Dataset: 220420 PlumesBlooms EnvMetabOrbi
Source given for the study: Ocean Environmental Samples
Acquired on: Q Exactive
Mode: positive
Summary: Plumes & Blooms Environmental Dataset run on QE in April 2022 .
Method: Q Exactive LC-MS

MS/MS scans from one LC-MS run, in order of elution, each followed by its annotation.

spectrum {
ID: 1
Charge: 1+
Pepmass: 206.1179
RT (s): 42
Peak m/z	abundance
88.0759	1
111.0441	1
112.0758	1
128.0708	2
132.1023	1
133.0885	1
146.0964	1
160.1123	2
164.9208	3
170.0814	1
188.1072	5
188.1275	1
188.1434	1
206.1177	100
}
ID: The ion is C12H16NO2+. Estimated probability 0.93.
Fragment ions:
  88.0759: C4H10NO+ (loss of C8H6O)
  111.0441: C6H7O2+ (loss of C6H9N)
  112.0758: C6H10NO+ (loss of C6H6O)
  128.0708: C6H10NO2+ (loss of C6H6)
  146.0964: C10H12N+ (loss of C2H4O2)
  160.1123: C11H14N+ (loss of CH2O2)
  188.1072: C12H14NO+ (loss of H2O)
  206.1177: C12H16NO2+ (precursor)

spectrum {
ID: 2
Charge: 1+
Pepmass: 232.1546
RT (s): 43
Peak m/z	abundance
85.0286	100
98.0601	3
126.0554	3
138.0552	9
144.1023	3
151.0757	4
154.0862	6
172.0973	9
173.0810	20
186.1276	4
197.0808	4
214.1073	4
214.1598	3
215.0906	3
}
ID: CAR 4:0, C11H21NO4, [M+H]+; acylcarnitine by its class-specific fragments.
Fragment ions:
  85.0286: C4H5O2+ (loss of C7H17NO2)
  154.0862: C8H12NO2+ (loss of C3H10O2)
  172.0973: C8H14NO3+ (loss of C3H8O)
  173.0810: C8H13O4+ (loss of C3H9N)

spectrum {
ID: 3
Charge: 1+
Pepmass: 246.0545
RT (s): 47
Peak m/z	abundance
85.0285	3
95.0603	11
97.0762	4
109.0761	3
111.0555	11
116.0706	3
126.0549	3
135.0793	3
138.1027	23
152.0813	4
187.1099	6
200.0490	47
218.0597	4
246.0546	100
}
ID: Ion formula probably C8H12N3O4S+. Estimated probability 0.89.
Fragment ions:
  85.0285: C4H5O2+ (loss of C4H7N3O2S)
  95.0603: C5H7N2+ (loss of C3H5NO4S)
  97.0762: C5H9N2+ (loss of C3H3NO4S)
  109.0761: C6H9N2+ (loss of C2H3NO4S)
  111.0555: C5H7N2O+ (loss of C3H5NO3S)
  116.0706: C5H10NO2+ (loss of C3H2N2O2S)
  126.0549: C6H8NO2+ (loss of C2H4N2O2S)
  138.1027: C7H12N3+ (loss of CO4S)
  152.0813: C7H10N3O+ (loss of CH2O3S)
  200.0490: C7H10N3O2S+ (loss of CH2O2)
  218.0597: C7H12N3O3S+ (loss of CO)
  246.0546: C8H12N3O4S+ (precursor)

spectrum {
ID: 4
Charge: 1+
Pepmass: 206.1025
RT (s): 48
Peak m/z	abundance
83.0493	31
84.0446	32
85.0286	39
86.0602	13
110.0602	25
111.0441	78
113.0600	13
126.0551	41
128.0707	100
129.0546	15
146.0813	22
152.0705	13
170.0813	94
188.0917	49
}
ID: Likely formula C8H15NO5 ([M+H]+, ion C8H16NO5+). Estimated probability 0.95.
Fragment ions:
  83.0493: C5H7O+ (loss of C3H9NO4)
  84.0446: C4H6NO+ (loss of C4H10O4)
  85.0286: C4H5O2+ (loss of C4H11NO3)
  86.0602: C4H8NO+ (loss of C4H8O4)
  110.0602: C6H8NO+ (loss of C2H8O4)
  111.0441: C6H7O2+ (loss of C2H9NO3)
  113.0600: C6H9O2+ (loss of C2H7NO3)
  126.0551: C6H8NO2+ (loss of C2H8O3)
  128.0707: C6H10NO2+ (loss of C2H6O3)
  129.0546: C6H9O3+ (loss of C2H7NO2)
  146.0813: C6H12NO3+ (loss of C2H4O2)
  152.0705: C8H10NO2+ (loss of 3 H2O)
  170.0813: C8H12NO3+ (loss of 2 H2O)
  188.0917: C8H14NO4+ (loss of H2O)

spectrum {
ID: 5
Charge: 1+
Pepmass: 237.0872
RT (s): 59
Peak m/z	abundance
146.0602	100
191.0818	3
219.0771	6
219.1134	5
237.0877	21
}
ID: The ion is C11H13N2O4+. Estimated probability 0.99.
Structure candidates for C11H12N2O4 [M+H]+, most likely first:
  3-(3-hydroxy-2-oxo-2,3-dihydro-1H-indol-3-yl)-alanine, NC(CC1(O)C(=O)Nc2ccccc21)C(=O)O (0.34)
  O=C(O)C(Cc1c[nH]c2ccc(O)cc12)NO (0.06)
  Formylkynurenine, NC(CC(=O)c1ccccc1NC=O)C(=O)O (0.04)
  none of these (0.56)
Fragment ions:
  146.0602: C9H8NO+ (loss of C2H5NO3)
  219.0771: C11H11N2O3+ (loss of H2O)
  237.0877: C11H13N2O4+ (precursor)

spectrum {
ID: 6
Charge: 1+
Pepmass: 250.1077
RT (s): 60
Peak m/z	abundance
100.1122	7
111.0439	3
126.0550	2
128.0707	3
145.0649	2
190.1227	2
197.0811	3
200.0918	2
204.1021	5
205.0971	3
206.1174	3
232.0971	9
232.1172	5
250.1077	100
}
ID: The ion is C13H16NO4+. Estimated probability 0.92.
Fragment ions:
  111.0439: C6H7O2+ (loss of C7H9NO2)
  126.0550: C6H8NO2+ (loss of C7H8O2)
  128.0707: C6H10NO2+ (loss of C7H6O2)
  145.0649: C10H9O+ (loss of C3H7NO3)
  197.0811: C10H13O4+ (loss of C3H3N)
  200.0918: C9H14NO4+ (loss of C4H2)
  204.1021: C12H14NO2+ (loss of CH2O2)
  206.1174: C12H16NO2+ (loss of CO2)
  232.0971: C13H14NO3+ (loss of H2O)
  250.1077: C13H16NO4+ (precursor)

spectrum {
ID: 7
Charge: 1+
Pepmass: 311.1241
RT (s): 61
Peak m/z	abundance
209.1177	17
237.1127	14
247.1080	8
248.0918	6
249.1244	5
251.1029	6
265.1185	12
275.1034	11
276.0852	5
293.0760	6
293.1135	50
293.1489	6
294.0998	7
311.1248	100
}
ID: Likely formula C14H18N2O6 ([M+H]+, ion C14H19N2O6+). Estimated probability 0.82.
Fragment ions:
  209.1177: C12H17O3+ (loss of C2H2N2O3)
  237.1127: C13H17O4+ (loss of CH2N2O2)
  247.1080: C13H15N2O3+ (loss of CH2O2 + H2O)
  248.0918: C13H14NO4+ (loss of CH5NO2)
  249.1244: C13H17N2O3+ (loss of CH2O3)
  251.1029: C12H15N2O4+ (loss of C2H4O2)
  265.1185: C13H17N2O4+ (loss of CH2O2)
  275.1034: C14H15N2O4+ (loss of 2 H2O)
  293.1135: C14H17N2O5+ (loss of H2O)
  311.1248: C14H19N2O6+ (precursor)

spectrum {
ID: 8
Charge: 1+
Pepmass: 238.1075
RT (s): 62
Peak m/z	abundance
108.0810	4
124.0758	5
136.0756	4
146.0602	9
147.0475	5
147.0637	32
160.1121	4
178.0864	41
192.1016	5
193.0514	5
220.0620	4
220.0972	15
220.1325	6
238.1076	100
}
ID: The ion is C12H16NO4+. Estimated probability 1.00.
Fragment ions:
  108.0810: C7H10N+ (loss of C5H6O4)
  124.0758: C7H10NO+ (loss of C5H6O3)
  136.0756: C8H10NO+ (loss of C4H6O3)
  146.0602: C9H8NO+ (loss of C3H8O3)
  160.1121: C11H14N+ (loss of CH2O4)
  178.0864: C10H12NO2+ (loss of C2H4O2)
  192.1016: C11H14NO2+ (loss of CH2O2)
  220.0972: C12H14NO3+ (loss of H2O)
  238.1076: C12H16NO4+ (precursor)

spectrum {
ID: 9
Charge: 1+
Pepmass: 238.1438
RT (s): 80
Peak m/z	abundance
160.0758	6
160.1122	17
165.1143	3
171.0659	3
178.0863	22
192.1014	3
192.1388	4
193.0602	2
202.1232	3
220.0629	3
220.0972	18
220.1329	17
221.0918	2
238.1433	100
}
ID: Likely formula C13H19NO3 ([M+H]+, ion C13H20NO3+). Estimated probability 0.96.
Fragment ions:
  160.0758: C10H10NO+ (loss of C3H10O2)
  160.1122: C11H14N+ (loss of C2H6O3)
  165.1143: C10H15NO+•
  178.0863: C10H12NO2+ (loss of C3H8O)
  192.1014: C11H14NO2+ (loss of C2H6O)
  192.1388: C12H18NO+ (loss of CH2O2)
  202.1232: C13H16NO+ (loss of 2 H2O)
  220.1329: C13H18NO2+ (loss of H2O)
  238.1433: C13H20NO3+ (precursor)

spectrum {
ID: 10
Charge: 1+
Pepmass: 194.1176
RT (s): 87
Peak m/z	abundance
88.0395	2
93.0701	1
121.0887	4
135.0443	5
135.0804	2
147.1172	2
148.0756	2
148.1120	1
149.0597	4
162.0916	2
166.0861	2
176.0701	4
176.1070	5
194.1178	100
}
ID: Likely formula C11H15NO2 ([M+H]+, ion C11H16NO2+). Estimated probability 0.84.
Fragment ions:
  88.0395: C3H6NO2+ (loss of C8H10)
  93.0701: C7H9+ (loss of C4H7NO2)
  121.0887: C8H11N+•
  135.0443: C8H7O2+ (loss of C3H9N)
  135.0804: C9H11O+ (loss of C2H5NO)
  148.0756: C9H10NO+ (loss of C2H6O)
  148.1120: C10H14N+ (loss of CH2O2)
  149.0597: C9H9O2+ (loss of C2H7N)
  162.0916: C10H12NO+ (loss of CH4O)
  166.0861: C9H12NO2+ (loss of C2H4)
  176.1070: C11H14NO+ (loss of H2O)
  194.1178: C11H16NO2+ (precursor)

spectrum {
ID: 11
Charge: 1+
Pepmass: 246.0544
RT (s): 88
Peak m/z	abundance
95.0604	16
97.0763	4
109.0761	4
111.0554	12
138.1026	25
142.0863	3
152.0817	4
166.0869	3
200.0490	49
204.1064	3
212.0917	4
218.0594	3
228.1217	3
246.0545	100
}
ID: Ion formula probably C8H12N3O4S+. Estimated probability 0.89.
Fragment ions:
  95.0604: C5H7N2+ (loss of C3H5NO4S)
  97.0763: C5H9N2+ (loss of C3H3NO4S)
  109.0761: C6H9N2+ (loss of C2H3NO4S)
  111.0554: C5H7N2O+ (loss of C3H5NO3S)
  138.1026: C7H12N3+ (loss of CO4S)
  142.0863: C7H12NO2+ (loss of CN2O2S)
  152.0817: C7H10N3O+ (loss of CH2O3S)
  200.0490: C7H10N3O2S+ (loss of CH2O2)
  218.0594: C7H12N3O3S+ (loss of CO)
  246.0545: C8H12N3O4S+ (precursor)

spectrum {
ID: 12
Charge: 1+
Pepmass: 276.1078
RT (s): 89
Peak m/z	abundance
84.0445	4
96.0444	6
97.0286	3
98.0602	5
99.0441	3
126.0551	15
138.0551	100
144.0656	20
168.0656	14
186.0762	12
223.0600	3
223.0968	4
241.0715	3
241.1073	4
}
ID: The ion is C11H18NO7+. Class: Organooxygen compounds. Estimated probability 1.00.
Fragment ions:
  96.0444: C5H6NO+ (loss of C6H12O6)
  98.0602: C5H8NO+ (loss of C6H10O6)
  126.0551: C6H8NO2+ (loss of C5H10O5)
  138.0551: C7H8NO2+ (loss of C4H10O5)
  144.0656: C6H10NO3+ (loss of C5H8O4)
  168.0656: C8H10NO3+ (loss of C3H8O4)
  186.0762: C8H12NO4+ (loss of C3H6O3)

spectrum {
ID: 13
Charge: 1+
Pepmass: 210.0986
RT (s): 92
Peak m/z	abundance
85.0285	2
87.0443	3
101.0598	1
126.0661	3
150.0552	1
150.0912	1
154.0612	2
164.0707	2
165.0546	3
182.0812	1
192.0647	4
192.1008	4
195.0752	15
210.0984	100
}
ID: Likely formula C8H11N5O2 ([M+H]+, ion C8H12N5O2+). Estimated probability 0.93.
Fragment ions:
  85.0285: C4H5O2+ (loss of C4H7N5)
  87.0443: C4H7O2+ (loss of C4H5N5)
  101.0598: C5H9O2+ (loss of C3H3N5)
  126.0661: C5H8N3O+ (loss of C3H4N2O)
  154.0612: C6H8N3O2+ (loss of C2H4N2)
  192.0647: C8H8N4O2+•
  195.0752: C7H9N5O2+•
  210.0984: C8H12N5O2+ (precursor)

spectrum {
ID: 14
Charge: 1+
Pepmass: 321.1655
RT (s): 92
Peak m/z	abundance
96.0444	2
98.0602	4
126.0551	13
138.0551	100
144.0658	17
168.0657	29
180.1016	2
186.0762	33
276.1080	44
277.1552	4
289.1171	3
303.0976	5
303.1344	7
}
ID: The ion is C13H25N2O7+. Class: Organooxygen compounds. Estimated probability 1.00.
Fragment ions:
  126.0551: C6H8NO2+ (loss of C7H17NO5)
  138.0551: C7H8NO2+ (loss of C6H17NO5)
  144.0658: C6H10NO3+ (loss of C7H15NO4)
  168.0657: C8H10NO3+ (loss of C5H15NO4)
  186.0762: C8H12NO4+ (loss of C5H13NO3)
  276.1080: C11H18NO7+ (loss of C2H7N)

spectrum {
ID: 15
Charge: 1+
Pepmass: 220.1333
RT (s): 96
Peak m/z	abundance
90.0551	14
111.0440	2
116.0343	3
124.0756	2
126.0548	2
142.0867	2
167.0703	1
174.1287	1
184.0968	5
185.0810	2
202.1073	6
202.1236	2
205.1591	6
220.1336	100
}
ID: The ion is C13H18NO2+. Estimated probability 0.92.
Fragment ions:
  90.0551: C3H8NO2+ (loss of C10H10)
  111.0440: C6H7O2+ (loss of C7H11N)
  124.0756: C7H10NO+ (loss of C6H8O)
  126.0548: C6H8NO2+ (loss of C7H10)
  142.0867: C7H12NO2+ (loss of C6H6)
  174.1287: C12H16N+ (loss of CH2O2)
  202.1236: C13H16NO+ (loss of H2O)
  220.1336: C13H18NO2+ (precursor)

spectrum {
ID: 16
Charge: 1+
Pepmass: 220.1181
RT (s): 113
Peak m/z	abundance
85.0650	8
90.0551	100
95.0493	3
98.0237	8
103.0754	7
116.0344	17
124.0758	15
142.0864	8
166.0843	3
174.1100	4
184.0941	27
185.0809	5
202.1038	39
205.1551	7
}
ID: Putatively pantothenic acid (C9H17NO5, [M+H]+): CC(C)(CO)C(O)C(=O)NCCC(=O)O. Class: Organooxygen compounds.
Fragment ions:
  85.0650: C5H9O+ (loss of C4H9NO4)
  90.0551: C3H8NO2+ (loss of C6H10O3)
  95.0493: C6H7O+ (loss of C3H11NO4)
  98.0237: C4H4NO2+ (loss of C5H14O3)
  103.0754: C5H11O2+ from *C(O)C(C)(C)CO
  116.0344: C4H6NO3+ from *C(=O)NCCC(=O)O
  124.0758: C7H10NO+ (loss of C2H8O4)
  142.0864: C7H12NO2+ (loss of C2H6O3)

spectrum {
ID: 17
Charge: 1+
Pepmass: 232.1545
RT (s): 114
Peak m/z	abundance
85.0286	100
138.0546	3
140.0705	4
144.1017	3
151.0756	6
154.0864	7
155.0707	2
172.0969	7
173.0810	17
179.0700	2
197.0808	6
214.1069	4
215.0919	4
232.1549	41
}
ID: [M+H]+ of CAR 4:0, C11H21NO4 (rule-based lipid annotation). Branching and the place of the chain on the backbone are not determined.
Fragment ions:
  85.0286: C4H5O2+ (loss of C7H17NO2)
  151.0756: C9H11O2+ (loss of C2H11NO2)
  154.0864: C8H12NO2+ (loss of C3H10O2)
  172.0969: C8H14NO3+ (loss of C3H8O)
  173.0810: C8H13O4+ (loss of C3H9N)
  232.1549: C11H22NO4+ (precursor)

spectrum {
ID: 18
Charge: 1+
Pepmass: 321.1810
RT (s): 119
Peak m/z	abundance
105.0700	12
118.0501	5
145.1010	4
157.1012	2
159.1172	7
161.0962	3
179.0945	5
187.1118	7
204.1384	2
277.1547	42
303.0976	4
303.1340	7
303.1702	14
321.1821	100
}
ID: Ion formula probably C17H25N2O4+. Estimated probability 0.88.
Fragment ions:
  105.0700: C8H9+
  118.0501: C4H8NO3+
  145.1010: C11H13+ (loss of C6H12N2O4)
  157.1012: C12H13+ (loss of C5H12N2O4)
  159.1172: C12H15+ (loss of C5H10N2O4)
  161.0962: C11H13O+ (loss of C6H12N2O3)
  179.0945: C10H13NO2+•
  187.1118: C13H15O+ (loss of C4H10N2O3)
  204.1384: C13H18NO+ (loss of C4H7NO3)
  277.1547: C15H21N2O3+ (loss of C2H4O)
  303.1702: C17H23N2O3+ (loss of H2O)
  321.1821: C17H25N2O4+ (precursor)

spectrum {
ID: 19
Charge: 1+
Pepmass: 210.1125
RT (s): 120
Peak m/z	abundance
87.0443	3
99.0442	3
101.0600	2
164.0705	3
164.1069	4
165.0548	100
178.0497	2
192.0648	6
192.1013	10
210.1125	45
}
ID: Likely formula C11H15NO3 ([M+H]+, ion C11H16NO3+). Estimated probability 0.73.
Fragment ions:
  165.0548: C9H9O3+ (loss of C2H7N)
  192.1013: C11H14NO2+ (loss of H2O)
  210.1125: C11H16NO3+ (precursor)

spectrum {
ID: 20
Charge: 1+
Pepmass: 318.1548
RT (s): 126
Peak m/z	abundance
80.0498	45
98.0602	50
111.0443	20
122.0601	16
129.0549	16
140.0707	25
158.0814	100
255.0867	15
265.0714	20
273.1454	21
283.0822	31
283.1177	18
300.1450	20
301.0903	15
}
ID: The ion is C14H24NO7+. Estimated probability 0.98.
Fragment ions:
  80.0498: C5H6N+
  98.0602: C5H8NO+
  111.0443: C6H7O2+
  122.0601: C7H8NO+ (loss of C7H16O6)
  129.0549: C6H9O3+ (loss of C8H15NO4)
  140.0707: C7H10NO2+ (loss of C7H14O5)
  158.0814: C7H12NO3+ (loss of C7H12O4)
  255.0867: C12H15O6+ (loss of C2H9NO)
  283.1177: C14H19O6+ (loss of H2O + NH3)
  300.1450: C14H22NO6+ (loss of H2O)

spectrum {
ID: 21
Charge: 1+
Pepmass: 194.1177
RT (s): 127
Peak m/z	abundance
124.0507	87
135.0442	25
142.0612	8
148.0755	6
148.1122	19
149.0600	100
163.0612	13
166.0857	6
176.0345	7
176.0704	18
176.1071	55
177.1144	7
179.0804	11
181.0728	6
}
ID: The ion is C11H16NO2+. Estimated probability 1.00.
Fragment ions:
  135.0442: C8H7O2+ (loss of C3H9N)
  148.0755: C9H10NO+ (loss of C2H6O)
  148.1122: C10H14N+ (loss of CH2O2)
  149.0600: C9H9O2+ (loss of C2H7N)
  166.0857: C9H12NO2+ (loss of C2H4)
  176.1071: C11H14NO+ (loss of H2O)

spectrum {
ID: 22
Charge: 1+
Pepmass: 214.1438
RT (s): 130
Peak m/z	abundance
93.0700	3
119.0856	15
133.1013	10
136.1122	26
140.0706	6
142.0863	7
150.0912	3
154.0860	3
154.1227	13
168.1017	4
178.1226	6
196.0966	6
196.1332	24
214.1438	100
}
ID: The ion is C11H20NO3+. Estimated probability 1.00.
Fragment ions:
  93.0700: C7H9+ (loss of C4H11NO3)
  119.0856: C9H11+ (loss of C2H9NO3)
  133.1013: C10H13+ (loss of CH7NO3)
  136.1122: C9H14N+ (loss of C2H6O3)
  140.0706: C7H10NO2+ (loss of C4H10O)
  142.0863: C7H12NO2+ (loss of C4H8O)
  150.0912: C9H12NO+ (loss of C2H8O2)
  154.0860: C8H12NO2+ (loss of C3H8O)
  154.1227: C9H16NO+ (loss of C2H4O2)
  168.1017: C9H14NO2+ (loss of C2H6O)
  178.1226: C11H16NO+ (loss of 2 H2O)
  196.1332: C11H18NO2+ (loss of H2O)
  214.1438: C11H20NO3+ (precursor)

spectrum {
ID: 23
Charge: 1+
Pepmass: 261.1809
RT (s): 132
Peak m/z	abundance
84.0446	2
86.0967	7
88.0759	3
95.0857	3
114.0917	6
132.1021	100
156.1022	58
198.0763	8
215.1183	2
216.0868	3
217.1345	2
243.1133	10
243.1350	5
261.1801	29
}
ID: The ion is C12H25N2O4+. Estimated probability 0.99.
Fragment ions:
  86.0967: C5H12N+ (loss of C7H13NO4)
  114.0917: C6H12NO+ (loss of C6H13NO3)
  132.1021: C6H14NO2+ (loss of C6H11NO2)
  156.1022: C8H14NO2+ (loss of C4H11NO2)
  261.1801: C12H25N2O4+ (precursor)

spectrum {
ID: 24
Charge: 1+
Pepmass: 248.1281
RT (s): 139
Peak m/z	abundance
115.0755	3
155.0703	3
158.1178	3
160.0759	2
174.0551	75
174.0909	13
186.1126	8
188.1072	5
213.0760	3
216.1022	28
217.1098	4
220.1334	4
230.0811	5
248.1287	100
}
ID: Likely formula C14H17NO3 ([M+H]+, ion C14H18NO3+). Estimated probability 0.86.
Fragment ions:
  115.0755: C6H11O2+ (loss of C8H7NO)
  174.0551: C10H8NO2+ (loss of C4H10O)
  174.0909: C11H12NO+ (loss of C3H6O2)
  188.1072: C12H14NO+ (loss of C2H4O2)
  216.1022: C13H14NO2+ (loss of CH4O)
  220.1334: C13H18NO2+ (loss of CO)
  248.1287: C14H18NO3+ (precursor)

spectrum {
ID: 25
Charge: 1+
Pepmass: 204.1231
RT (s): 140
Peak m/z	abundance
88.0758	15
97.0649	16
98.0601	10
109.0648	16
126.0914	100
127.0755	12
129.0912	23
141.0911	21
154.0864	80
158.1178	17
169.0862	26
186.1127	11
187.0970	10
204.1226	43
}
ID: The ion is C9H18NO4+. Estimated probability 1.00.
Fragment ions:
  97.0649: C6H9O+ (loss of C3H9NO3)
  109.0648: C7H9O+ (loss of C2H9NO3)
  127.0755: C7H11O2+ (loss of C2H7NO2)
  129.0912: C7H13O2+ (loss of C2H5NO2)
  141.0911: C8H13O2+ (loss of CH5NO2)
  154.0864: C8H12NO2+ (loss of CH6O2)
  158.1178: C8H16NO2+ (loss of CH2O2)
  169.0862: C9H13O3+ (loss of H2O + NH3)
  186.1127: C9H16NO3+ (loss of H2O)
  187.0970: C9H15O4+ (loss of NH3)
  204.1226: C9H18NO4+ (precursor)

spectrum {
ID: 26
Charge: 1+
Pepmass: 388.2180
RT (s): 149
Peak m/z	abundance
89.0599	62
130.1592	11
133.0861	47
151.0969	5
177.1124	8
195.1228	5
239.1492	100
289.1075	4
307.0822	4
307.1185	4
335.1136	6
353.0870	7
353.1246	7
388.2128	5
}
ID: Likely formula C15H30O10 ([M+NH4]+, ion C15H34NO10+). Estimated probability 0.95.
Fragment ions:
  89.0599: C4H9O2+
  133.0861: C6H13O3+
  151.0969: C6H15O4+
  177.1124: C8H17O4+
  195.1228: C8H19O5+ (loss of C7H15NO5)
  239.1492: C10H23O6+ (loss of C5H11NO4)

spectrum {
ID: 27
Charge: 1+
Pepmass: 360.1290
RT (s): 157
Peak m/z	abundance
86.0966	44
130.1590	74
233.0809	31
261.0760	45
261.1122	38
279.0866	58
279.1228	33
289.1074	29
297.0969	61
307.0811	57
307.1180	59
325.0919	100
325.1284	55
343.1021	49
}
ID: The ion is C15H22NO9+. Estimated probability 0.99.
Fragment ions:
  233.0809: C13H13O4+ (loss of C2H9NO5)
  261.0760: C14H13O5+ (loss of CH9NO4)
  279.0866: C14H15O6+ (loss of CH7NO3)
  297.0969: C14H17O7+ (loss of CH5NO2)
  307.0811: C15H15O7+ (loss of 2 H2O + NH3)
  325.0919: C15H17O8+ (loss of H2O + NH3)
  343.1021: C15H19O9+ (loss of NH3)

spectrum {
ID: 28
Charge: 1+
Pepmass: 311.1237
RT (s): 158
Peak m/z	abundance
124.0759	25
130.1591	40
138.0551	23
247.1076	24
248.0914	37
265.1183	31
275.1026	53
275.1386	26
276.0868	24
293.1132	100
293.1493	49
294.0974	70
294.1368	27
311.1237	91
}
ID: Likely formula C14H18N2O6 ([M+H]+, ion C14H19N2O6+). Estimated probability 0.84.
Fragment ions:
  124.0759: C7H10NO+ (loss of C7H9NO5)
  138.0551: C7H8NO2+ (loss of C7H11NO4)
  247.1076: C13H15N2O3+ (loss of CH2O2 + H2O)
  248.0914: C13H14NO4+ (loss of CH5NO2)
  265.1183: C13H17N2O4+ (loss of CH2O2)
  275.1026: C14H15N2O4+ (loss of 2 H2O)
  276.0868: C14H14NO5+ (loss of H2O + NH3)
  293.1132: C14H17N2O5+ (loss of H2O)
  294.0974: C14H16NO6+ (loss of NH3)
  311.1237: C14H19N2O6+ (precursor)

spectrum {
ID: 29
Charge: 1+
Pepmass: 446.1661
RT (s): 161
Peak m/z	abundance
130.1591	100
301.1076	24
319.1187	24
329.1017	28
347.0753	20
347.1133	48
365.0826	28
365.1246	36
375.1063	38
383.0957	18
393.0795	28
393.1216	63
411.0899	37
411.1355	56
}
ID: The ion is C19H28NO11+. Estimated probability 0.97.
Fragment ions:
  301.1076: C17H17O5+ (loss of C2H11NO6)
  319.1187: C17H19O6+ (loss of C2H9NO5)
  329.1017: C18H17O6+ (loss of CH11NO5)
  347.1133: C18H19O7+ (loss of CH9NO4)

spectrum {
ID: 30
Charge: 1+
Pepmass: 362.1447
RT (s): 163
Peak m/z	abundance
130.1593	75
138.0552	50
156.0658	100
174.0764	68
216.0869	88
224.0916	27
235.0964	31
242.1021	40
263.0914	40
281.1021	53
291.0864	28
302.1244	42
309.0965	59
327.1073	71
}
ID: The ion is C15H24NO9+. Estimated probability 0.97.
Fragment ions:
  130.1593: C8H20N+
  138.0552: C7H8NO2+
  156.0658: C7H10NO3+
  174.0764: C7H12NO4+ (loss of C8H12O5)
  216.0869: C9H14NO5+ (loss of C6H10O4)
  224.0916: C11H14NO4+ (loss of C4H10O5)
  235.0964: C13H15O4+ (loss of C2H9NO5)
  242.1021: C11H16NO5+ (loss of C4H8O4)
  263.0914: C14H15O5+ (loss of CH9NO4)
  281.1021: C14H17O6+ (loss of CH7NO3)
  291.0864: C15H15O6+ (loss of H9NO3)
  302.1244: C13H20NO7+ (loss of C2H4O2)
  309.0965: C15H17O7+ (loss of 2 H2O + NH3)
  327.1073: C15H19O8+ (loss of H2O + NH3)
